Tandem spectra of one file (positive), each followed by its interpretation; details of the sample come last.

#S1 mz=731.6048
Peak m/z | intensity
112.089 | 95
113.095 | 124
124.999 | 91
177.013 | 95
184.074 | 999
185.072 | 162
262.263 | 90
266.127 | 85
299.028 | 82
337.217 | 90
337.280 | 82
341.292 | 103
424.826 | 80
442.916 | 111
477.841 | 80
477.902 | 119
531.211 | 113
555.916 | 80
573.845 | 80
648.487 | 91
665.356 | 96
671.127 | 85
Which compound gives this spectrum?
Lipid: SM 36:1;O2 (C41H83N2O6P, [M+H]+). It comes off at 6.9 min.
Peak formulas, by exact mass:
m/z 113.095 C7H13O+
m/z 184.074 C5H15NO4P+

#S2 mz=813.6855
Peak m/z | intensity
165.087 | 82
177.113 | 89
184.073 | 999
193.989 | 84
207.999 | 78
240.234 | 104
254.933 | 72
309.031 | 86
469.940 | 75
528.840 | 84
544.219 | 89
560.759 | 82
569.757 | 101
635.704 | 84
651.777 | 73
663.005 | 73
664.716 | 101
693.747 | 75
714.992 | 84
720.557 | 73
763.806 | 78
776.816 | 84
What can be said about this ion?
Fragments are those of a sphingomyelin. Mass fits SM 42:2;O2, C47H93N2O6P, as [M+H]+. It comes off at 7.1 min.
Peak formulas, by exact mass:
m/z 184.073 C5H15NO4P+
m/z 207.999 C5H7NO6P+
m/z 240.234 C15H30NO+
m/z 635.704 C44H91O+

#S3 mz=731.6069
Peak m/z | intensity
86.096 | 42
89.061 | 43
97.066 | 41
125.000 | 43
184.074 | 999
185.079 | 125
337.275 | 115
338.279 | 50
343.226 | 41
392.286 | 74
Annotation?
[M+H]+ of SM 36:1;O2, C41H83N2O6P (rule-based lipid annotation). It comes off at 8.0 min.
Peak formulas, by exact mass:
m/z 86.096 C5H12N+
m/z 97.066 C6H9O+
m/z 184.074 C5H15NO4P+

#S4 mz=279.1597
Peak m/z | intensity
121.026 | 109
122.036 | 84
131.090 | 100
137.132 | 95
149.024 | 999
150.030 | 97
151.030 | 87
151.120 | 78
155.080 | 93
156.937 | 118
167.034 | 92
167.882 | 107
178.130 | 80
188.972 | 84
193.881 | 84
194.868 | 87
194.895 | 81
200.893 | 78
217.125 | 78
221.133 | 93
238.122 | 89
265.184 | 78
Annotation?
C16H23O4+; most likely C16H22O4 as [M+H]+. No structure assigned. It comes off at 8.0 min.
Candidates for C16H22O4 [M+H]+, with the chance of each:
Octyl hydrogen phthalate, CCCCCCCCOC(=O)c1ccccc1C(=O)O (6%)
Diisobutyl phthalate, CC(C)COC(=O)c1ccccc1C(=O)OCC(C)C (5%)
Dibutyl phthalate, CCCCOC(=O)c1ccccc1C(=O)OCCCC (4%)
none of these (85%)
Peak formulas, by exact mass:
m/z 137.132 C10H17+
m/z 149.024 C8H5O3+
m/z 167.034 C8H7O4+
m/z 217.125 C14H17O2+ loss of C2H6O2

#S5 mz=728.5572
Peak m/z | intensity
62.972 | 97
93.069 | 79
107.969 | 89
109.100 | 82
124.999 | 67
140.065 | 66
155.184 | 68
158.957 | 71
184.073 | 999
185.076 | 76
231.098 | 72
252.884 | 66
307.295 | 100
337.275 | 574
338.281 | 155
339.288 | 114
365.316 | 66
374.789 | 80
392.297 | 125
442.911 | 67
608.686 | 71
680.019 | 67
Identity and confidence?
The ion is best explained as C41H79NO7P+. It comes off at 8.2 min.
Peak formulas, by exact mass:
m/z 93.069 C7H9+
m/z 124.999 C2H6O4P+
m/z 184.073 C5H15NO4P+
m/z 231.098 C7H20O6P+
m/z 337.275 C21H37O3+
m/z 339.288 C21H39O3+
m/z 365.316 C20H46O3P+

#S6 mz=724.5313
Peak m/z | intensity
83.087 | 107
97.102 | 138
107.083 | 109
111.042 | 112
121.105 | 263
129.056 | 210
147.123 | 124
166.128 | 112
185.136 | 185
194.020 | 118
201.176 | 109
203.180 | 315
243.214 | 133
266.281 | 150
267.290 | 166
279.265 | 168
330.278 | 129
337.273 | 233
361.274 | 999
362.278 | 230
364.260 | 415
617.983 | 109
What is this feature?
Composition C41H75NO7P+; not identified further. It comes off at 9.2 min.
Peak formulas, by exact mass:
m/z 83.087 C6H11+
m/z 97.102 C7H13+
m/z 129.056 C6H9O3+
m/z 194.020 C5H9NO5P+
m/z 203.180 C15H23+
m/z 330.278 C22H36NO+
m/z 337.273 C21H37O3+
m/z 361.274 C23H37O3+
m/z 364.260 C18H39NO4P+

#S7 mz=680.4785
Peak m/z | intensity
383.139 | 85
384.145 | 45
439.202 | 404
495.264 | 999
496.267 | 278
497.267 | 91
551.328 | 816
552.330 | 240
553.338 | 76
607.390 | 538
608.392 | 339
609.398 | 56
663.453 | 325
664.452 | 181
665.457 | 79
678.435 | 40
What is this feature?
Composition C42H67NO4P+; not identified further. It comes off at 11.0 min.
Peak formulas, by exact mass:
m/z 383.139 C22H24O4P+
m/z 439.202 C26H32O4P+
m/z 495.264 C30H40O4P+
m/z 551.328 C34H48O4P+
m/z 607.390 C38H56O4P+ loss of C4H11N
m/z 608.392 C37H55NO4P+ loss of C5H12
m/z 663.453 C42H64O4P+ loss of NH3
m/z 664.452 C41H63NO4P+ loss of CH4

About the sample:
MS platform: maXis
Run details: method: RPLC positive mode, maXis impact HD; run type: blank
Data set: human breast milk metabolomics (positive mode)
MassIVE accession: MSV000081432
